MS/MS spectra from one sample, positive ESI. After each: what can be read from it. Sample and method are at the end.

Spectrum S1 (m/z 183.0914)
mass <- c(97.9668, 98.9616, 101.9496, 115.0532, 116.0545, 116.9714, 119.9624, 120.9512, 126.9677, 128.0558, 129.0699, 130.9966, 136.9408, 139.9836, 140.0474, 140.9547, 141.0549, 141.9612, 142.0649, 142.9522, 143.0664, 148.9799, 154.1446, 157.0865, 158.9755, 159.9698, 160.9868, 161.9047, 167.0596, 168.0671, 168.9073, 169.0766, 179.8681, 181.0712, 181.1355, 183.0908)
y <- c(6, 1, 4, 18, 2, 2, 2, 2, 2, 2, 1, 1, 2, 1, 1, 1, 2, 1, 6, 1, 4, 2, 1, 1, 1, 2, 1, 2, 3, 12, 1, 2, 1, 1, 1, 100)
label <- c(NA, NA, NA, "C9H7+ (C3H4N2 lost)", NA, NA, NA, NA, NA, NA, "C10H9+ (C2H2N2 lost)", NA, NA, NA, "C10H6N+ (C2H5N lost)", NA, NA, NA, "C10H8N+ (C2H3N lost)", NA, NA, NA, NA, NA, NA, NA, NA, NA, "C11H7N2+ (CH4 lost)", NA, NA, "C11H9N2+ (CH2 lost)", NA, NA, NA, "C12H11N2+ precursor")
-> Composition C12H11N2+; not identified further. Elutes at 3.4 min.

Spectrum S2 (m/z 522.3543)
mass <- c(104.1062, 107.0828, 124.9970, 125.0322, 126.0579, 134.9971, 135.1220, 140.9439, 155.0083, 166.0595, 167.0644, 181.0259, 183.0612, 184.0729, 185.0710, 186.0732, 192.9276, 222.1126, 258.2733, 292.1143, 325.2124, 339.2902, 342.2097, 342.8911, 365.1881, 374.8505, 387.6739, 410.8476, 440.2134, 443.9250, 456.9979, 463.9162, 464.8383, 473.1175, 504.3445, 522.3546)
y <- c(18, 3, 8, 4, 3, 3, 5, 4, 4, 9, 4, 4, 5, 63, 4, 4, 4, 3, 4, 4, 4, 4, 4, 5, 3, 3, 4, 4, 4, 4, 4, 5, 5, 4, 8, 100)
label <- c("C5H14NO+", NA, NA, NA, NA, NA, NA, NA, "C3H8O5P+", NA, NA, NA, NA, "C5H15NO4P+", NA, NA, NA, "C12H16NO3+", NA, NA, "C15H34O5P+", "C21H39O3+", NA, NA, NA, NA, NA, NA, NA, NA, NA, NA, NA, NA, "C26H51NO6P+ (H2O lost)", "C26H53NO7P+ precursor")
-> Composition C26H53NO7P+; not identified further. Elutes at 9.4 min.

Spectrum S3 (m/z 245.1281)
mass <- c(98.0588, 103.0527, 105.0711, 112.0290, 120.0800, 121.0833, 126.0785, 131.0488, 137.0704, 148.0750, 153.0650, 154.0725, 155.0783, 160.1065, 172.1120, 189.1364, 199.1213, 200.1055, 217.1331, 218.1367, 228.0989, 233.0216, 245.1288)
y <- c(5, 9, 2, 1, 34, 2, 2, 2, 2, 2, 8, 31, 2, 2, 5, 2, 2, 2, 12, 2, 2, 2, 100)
label <- c("C5H8NO+", "C8H7+", "C8H9+", NA, "C8H10N+", NA, NA, "C9H7O+", "C7H9N2O+", "C9H10NO+ (C5H7NO lost)", "C7H9N2O2+ (C7H8 lost)", NA, NA, NA, "C12H14N+ (C2H3NO2 lost)", "C12H17N2+ (C2O2 lost)", "C13H15N2+ (CH2O2 lost)", "C13H14NO+ (CH3NO lost)", "C13H17N2O+ (CO lost)", NA, "C14H14NO2+ (NH3 lost)", NA, "C14H17N2O2+ precursor")
-> Composition C14H17N2O2+; not identified further. Likely class: Carboxylic acids and derivatives. Elutes at 3.8 min.

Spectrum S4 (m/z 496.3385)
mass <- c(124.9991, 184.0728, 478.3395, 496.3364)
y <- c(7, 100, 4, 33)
label <- c("C2H6O4P+", "C5H15NO4P+", NA, "C24H51NO7P+ precursor")
-> Composition C24H51NO7P+; not identified further. Likely class: Glycerophospholipids. Elutes at 9.0 min.

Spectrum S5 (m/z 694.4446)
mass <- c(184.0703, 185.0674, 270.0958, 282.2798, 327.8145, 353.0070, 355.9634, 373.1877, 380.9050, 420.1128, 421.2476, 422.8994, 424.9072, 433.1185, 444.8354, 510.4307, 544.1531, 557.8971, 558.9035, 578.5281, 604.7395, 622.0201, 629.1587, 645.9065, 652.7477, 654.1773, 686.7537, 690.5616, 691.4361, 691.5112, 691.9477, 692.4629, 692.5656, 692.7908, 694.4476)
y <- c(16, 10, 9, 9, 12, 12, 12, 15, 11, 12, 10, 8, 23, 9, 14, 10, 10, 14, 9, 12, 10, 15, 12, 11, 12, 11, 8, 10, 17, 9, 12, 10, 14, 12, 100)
label <- c(NA, NA, NA, "C18H36NO+", NA, NA, NA, NA, NA, NA, "C24H38O4P+", NA, NA, NA, NA, NA, NA, NA, NA, NA, NA, NA, NA, NA, NA, NA, NA, NA, NA, NA, NA, NA, NA, NA, "C38H65NO8P+ precursor")
-> Fragments are those of a phosphatidylcholine. Mass fits PC 30:6, C38H64NO8P, as [M+H]+. Sum composition; the individual chains are not resolved. Elutes at 12.0 min.

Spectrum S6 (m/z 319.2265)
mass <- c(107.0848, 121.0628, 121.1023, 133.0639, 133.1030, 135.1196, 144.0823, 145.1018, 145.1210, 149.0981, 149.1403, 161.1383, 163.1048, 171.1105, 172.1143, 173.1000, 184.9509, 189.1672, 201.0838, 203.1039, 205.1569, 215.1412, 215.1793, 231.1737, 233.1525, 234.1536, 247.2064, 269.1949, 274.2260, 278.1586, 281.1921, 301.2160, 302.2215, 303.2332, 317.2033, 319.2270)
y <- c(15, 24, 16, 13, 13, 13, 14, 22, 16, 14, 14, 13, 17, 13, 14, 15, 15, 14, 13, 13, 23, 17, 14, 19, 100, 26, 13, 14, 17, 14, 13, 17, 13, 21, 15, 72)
label <- c("C8H11+", "C8H9O+", "C9H13+", "C9H9O+", NA, NA, NA, "C11H13+", "C8H17O2+", NA, NA, NA, NA, NA, NA, NA, NA, NA, NA, "C13H15O2+", "C14H21O+", "C15H19O+", "C16H23+", "C16H23O+ (C4H8O2 lost)", "C15H21O2+ (C5H10O lost)", NA, "C17H27O+ (C3H4O2 lost)", NA, NA, NA, NA, "C20H29O2+ (H2O lost)", NA, NA, NA, "C20H31O3+ precursor")
-> Composition C20H31O3+; not identified further. Elutes at 9.7 min.
Ranked candidates for C20H30O3 [M+H]+: 0.28 Oxymesterone, CC12CCC(=O)C(O)=C1CCC1C2CCC2(C)C1CCC2(C)O; 0.72 something else

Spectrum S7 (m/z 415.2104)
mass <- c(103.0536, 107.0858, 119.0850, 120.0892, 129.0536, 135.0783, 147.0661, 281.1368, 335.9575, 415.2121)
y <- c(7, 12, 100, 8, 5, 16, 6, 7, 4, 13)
label <- c("C8H7+", "C8H11+", "C9H11+", NA, "C6H9O3+", "C9H11O+", "C6H11O4+", "C15H21O5+", NA, "C24H31O6+ precursor")
-> Best ion formula, uncertain: C24H31O6+. Elutes at 8.0 min.

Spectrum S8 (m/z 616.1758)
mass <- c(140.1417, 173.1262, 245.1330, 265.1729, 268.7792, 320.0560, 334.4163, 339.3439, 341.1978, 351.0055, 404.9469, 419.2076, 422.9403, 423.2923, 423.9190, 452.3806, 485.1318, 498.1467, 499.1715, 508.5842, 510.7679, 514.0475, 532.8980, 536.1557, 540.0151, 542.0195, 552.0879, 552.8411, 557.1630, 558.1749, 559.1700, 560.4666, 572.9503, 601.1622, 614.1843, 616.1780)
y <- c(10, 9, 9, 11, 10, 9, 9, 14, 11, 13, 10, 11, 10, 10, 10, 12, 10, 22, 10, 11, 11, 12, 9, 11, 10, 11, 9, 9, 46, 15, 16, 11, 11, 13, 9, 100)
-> No confident match or formula. Elutes at 8.2 min.

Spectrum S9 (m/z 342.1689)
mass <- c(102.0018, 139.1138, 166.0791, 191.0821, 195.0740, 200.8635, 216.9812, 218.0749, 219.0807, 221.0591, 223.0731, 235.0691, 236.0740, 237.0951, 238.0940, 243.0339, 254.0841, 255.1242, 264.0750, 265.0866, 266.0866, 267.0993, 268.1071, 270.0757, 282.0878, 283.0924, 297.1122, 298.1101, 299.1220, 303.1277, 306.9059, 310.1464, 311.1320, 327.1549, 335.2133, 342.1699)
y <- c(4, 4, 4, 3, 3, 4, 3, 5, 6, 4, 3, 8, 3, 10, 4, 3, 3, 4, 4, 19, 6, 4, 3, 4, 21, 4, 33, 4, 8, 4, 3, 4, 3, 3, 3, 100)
label <- c(NA, NA, NA, NA, NA, NA, NA, NA, NA, NA, "C15H11O2+", NA, NA, NA, NA, NA, NA, NA, NA, "C17H13O3+ (C3H11NO lost)", NA, "C17H15O3+ (C3H9NO lost)", NA, "C15H12NO4+ (C5H12 lost)", NA, NA, "C18H17O4+ (C2H7N lost)", "C17H16NO4+ (C3H8 lost)", NA, NA, NA, "C19H20NO3+ (CH4O lost)", NA, NA, NA, "C20H24NO4+ precursor")
-> Composition C20H24NO4+; not identified further. Likely class: Aporphines. Elutes at 3.3 min.

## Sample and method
Species: Veillonella sp. 6127
Mass spectrometer: maXis
Material: biofilm extract
Dataset: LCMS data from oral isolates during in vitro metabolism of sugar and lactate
Tags: oral bacteria
Accession: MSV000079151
